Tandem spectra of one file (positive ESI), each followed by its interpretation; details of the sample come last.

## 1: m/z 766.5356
s > 20 %: [766.535 [C41H78NNaO8P+ (precursor)]]
m 5–20 %: [583.469 / 707.461 [C38H69NaO8P+ loss of C3H9N]]
w ≤ 5 %: [146.982 [C2H5NaO4P+] / 184.074 / 561.483 / 625.507 / 708.540 / 752.573]
Likely formula C41H78NO8P ([M+Na]+, ion C41H78NNaO8P+). Likely class: Glycerophospholipids. Estimated probability 0.98. Observed at 6.0 min.

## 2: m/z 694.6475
s > 20 %: [369.352 [C27H45+] / 579.533 / 694.647 [C47H84NO2+ (precursor)]]
CE 20:2, C47H80O2, [M+NH4]+; cholesteryl ester by its class-specific fragments. Observed at 10.9 min.

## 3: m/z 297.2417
s > 20 %: [183.142 / 279.232 [C18H31O2+ loss of H2O] / 297.242 [C18H33O3+ (precursor)]]
m 5–20 %: [55.061 / 67.055 [C5H7+] / 81.071 / 95.090 / 100.113 / 109.103 / 117.069 [C9H9+] / 135.115 / 149.097 [C10H13O+] / 153.029 / 155.079 / 171.098 / 210.153 / 243.211 [C18H27+ loss of 3 H2O] / 247.242 / 251.236 [C17H31O+ loss of CH2O2] / 255.126 / 255.231 [C16H31O2+ loss of C2H2O] / 261.225 / 281.045 / 281.068]
w ≤ 5 %: [125.099 / 131.084 / 147.119 / 196.149]
Composition C18H33O3+; not identified further. Estimated probability 0.99. Observed at 2.4 min.

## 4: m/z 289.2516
s > 20 %: [191.180 [C14H23+ loss of C6H10O] / 289.253 [C20H33O+ (precursor)]]
m 5–20 %: [95.086 [C7H11+] / 135.115 / 149.133 [C11H17+]]
w ≤ 5 %: [69.070 / 81.070 / 85.107 / 93.073 / 109.102 / 121.100 / 215.178 / 244.182 / 271.231 / 271.247 / 272.167]
Composition C20H33O+; not identified further. Estimated probability 1.00. Observed at 2.1 min.

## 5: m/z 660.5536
s > 20 %: [339.290 [C21H39O3+] / 643.528 [C41H71O5+ loss of NH3] / 660.555 [C41H74NO5+ (precursor)]]
m 5–20 %: [269.225 [C20H29+] / 287.235 / 337.276 [C21H37O3+] / 361.274 [C23H37O3+] / 625.518 [C41H69O4+ loss of H2O + NH3]]
w ≤ 5 %: [203.179 [C15H23+] / 313.269 / 363.287]
Composition C41H74NO5+; not identified further. Estimated probability 1.00. Observed at 7.5 min.

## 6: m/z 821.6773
s > 20 %: [184.073 [C5H15NO4P+] / 734.566 [C40H81NO8P+ loss of C5H13N] / 763.593 [C41H84N2O8P+ loss of C4H10]]
m 5–20 %: [185.076 / 810.601]
w ≤ 5 %: [186.078 / 762.510 / 762.587]
Composition C45H94N2O8P+; not identified further. Likely class: Glycerophospholipids. Estimated probability 0.97. Observed at 6.6 min.

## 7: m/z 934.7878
s > 20 %: [589.519 [C38H69O4+] / 934.787 [C60H104NO6+ (precursor)]]
m 5–20 %: [647.498 / 916.841]
w ≤ 5 %: [264.268 [C18H34N+] / 311.236 [C22H31O+] / 327.291 [C20H39O3+] / 587.507 / 606.617 [C40H80NO2+] / 612.607 [C42H78NO+] / 613.518 [C40H69O4+] / 635.497 / 637.523 [C42H69O4+] / 649.529 / 852.704 / 917.733 / 917.761 [C60H101O6+ loss of NH3] / 927.731]
Likely formula C60H100O6 ([M+NH4]+, ion C60H104NO6+). Likely class: Glycerolipids. Estimated probability 0.99. Observed at 10.1 min.

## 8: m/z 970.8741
s > 20 %: [970.874 [C62H116NO6+ (precursor)]]
m 5–20 %: [601.517 [C39H69O4+] / 671.595 [C44H79O4+] / 673.612 [C44H81O4+]]
w ≤ 5 %: [575.502 / 599.505 [C39H67O4+] / 602.522 / 603.530 / 629.557 / 670.587 / 672.599 / 675.632 [C44H83O4+] / 845.538 / 885.787 [C57H105O6+ loss of C5H11N] / 911.801 / 912.803 [C58H106NO6+ loss of C4H10] / 935.687 / 953.850 [C62H113O6+ loss of NH3]]
Composition C62H116NO6+; not identified further. Likely class: Glycerolipids. Estimated probability 0.99. Observed at 11.0 min.

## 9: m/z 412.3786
s > 20 %: [100.113 [C6H14N+] / 412.379 [C25H50NO3+ (precursor)]]
m 5–20 %: [83.087 / 156.139 [C9H18NO+] / 297.280 [C19H37O2+] / 325.281 / 395.384]
w ≤ 5 %: [55.055 / 88.114 / 352.202]
Composition C25H50NO3+; not identified further. Estimated probability 0.98. Observed at 5.2 min.

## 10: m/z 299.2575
s > 20 %: [186.999 / 239.131 / 281.247 [C18H33O2+ loss of H2O] / 299.254]
m 5–20 %: [57.073 / 81.071 / 83.085 [C6H11+] / 95.084 / 97.100 [C7H13+] / 111.120 / 130.938 / 133.104 / 153.009 / 165.128 / 243.061 / 245.227 [C18H29+ loss of 3 H2O] / 263.243]
w ≤ 5 %: [98.979 / 99.083 / 121.101 [C9H13+] / 123.118 / 125.096 / 147.128 / 175.154 / 179.136 / 180.975 / 207.173 / 235.245]
Composition C18H35O3+; not identified further. Another ion of the same compound would help confirm this. Estimated probability 0.90. Observed at 0.9 min.

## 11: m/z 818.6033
s > 20 %: [818.605 [C48H85NO7P+ (precursor)]]
m 5–20 %: [184.074 [C5H15NO4P+] / 759.525 / 760.579 [C46H81O6P+•]]
w ≤ 5 %: [506.352 / 613.564 / 629.553 / 633.575 / 633.602 / 635.536 / 812.612]
Level 3: PC O-40:7 | C48H84NO7P | [M+H]+. Only the total of carbons and double bonds is known. Observed at 7.1 min.

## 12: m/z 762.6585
s > 20 %: [465.394 [C29H53O4+] / 762.658 [C47H88NO6+ (precursor)]]
m 5–20 %: [184.073 [C9H12O4+•] / 463.378 [C29H51O4+] / 467.409 [C29H55O4+] / 491.410 [C31H55O4+] / 517.424 [C33H57O4+] / 545.457 [C35H61O4+] / 573.489 [C37H65O4+] / 601.518 [C39H69O4+] / 680.619 [C42H82NO5+ loss of C5H6O] / 745.633 [C47H85O6+ loss of NH3]]
w ≤ 5 %: [261.222 / 263.236 / 489.394 [C31H53O4+] / 493.426 / 519.442 [C33H59O4+] / 547.473 [C35H63O4+] / 575.504 [C37H67O4+] / 702.609 / 727.621 [C47H83O5+ loss of H2O + NH3]]
Composition C47H88NO6+; not identified further. Likely class: Glycerolipids. Estimated probability 1.00. Observed at 9.2 min.

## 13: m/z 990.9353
s > 20 %: [691.658 [C45H87O4+] / 990.940 [C63H124NO6+ (precursor)]]
m 5–20 %: [577.518 [C37H69O4+] / 605.550 [C39H73O4+] / 689.643 [C45H85O4+] / 717.673 [C47H89O4+]]
w ≤ 5 %: [633.576]
Best ion formula, uncertain: C63H124NO6+. Observed at 11.7 min.

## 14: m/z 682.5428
s > 20 %: [337.272 [C21H37O3+] / 361.273 [C23H37O3+] / 647.504 [C43H67O4+ loss of H2O + NH3] / 665.514 [C43H69O5+ loss of NH3] / 682.540 [C43H72NO5+ (precursor)]]
w ≤ 5 %: [117.070 / 119.086 [C9H11+] / 123.117 / 131.087 [C10H11+] / 145.101 / 161.130 / 171.113 / 175.148 [C13H19+] / 201.164 / 203.180 [C15H23+] / 215.176 / 265.192 / 267.212 / 269.222 / 287.235 / 293.222 / 311.232 / 363.285 / 385.273 [C25H37O3+] / 566.251 / 622.302 / 622.418 / 647.463]
Lipid: DG 40:8 (C43H68O5, [M+NH4]+). Only the total of carbons and double bonds is known. Observed at 7.1 min.

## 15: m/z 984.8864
s > 20 %: [984.892 [C63H118NO6+ (precursor)]]
m 5–20 %: [599.503 [C39H67O4+] / 601.517 [C39H69O4+] / 685.611 [C45H81O4+] / 687.627 [C45H83O4+] / 967.867 [C63H115O6+ loss of NH3]]
w ≤ 5 %: [573.490 [C37H65O4+] / 602.526 / 603.529 / 627.535 [C41H71O4+] / 659.592 / 661.603 / 684.599 / 686.608 / 689.644 [C45H85O4+] / 711.621 / 949.850]
Likely formula C63H114O6 ([M+NH4]+, ion C63H118NO6+). Likely class: Glycerolipids. Estimated probability 0.99. Observed at 11.1 min.

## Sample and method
Sample origin: Homo sapiens
Material: plasma
Clinical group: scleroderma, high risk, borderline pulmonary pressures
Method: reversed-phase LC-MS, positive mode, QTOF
Treatment: rest
Title: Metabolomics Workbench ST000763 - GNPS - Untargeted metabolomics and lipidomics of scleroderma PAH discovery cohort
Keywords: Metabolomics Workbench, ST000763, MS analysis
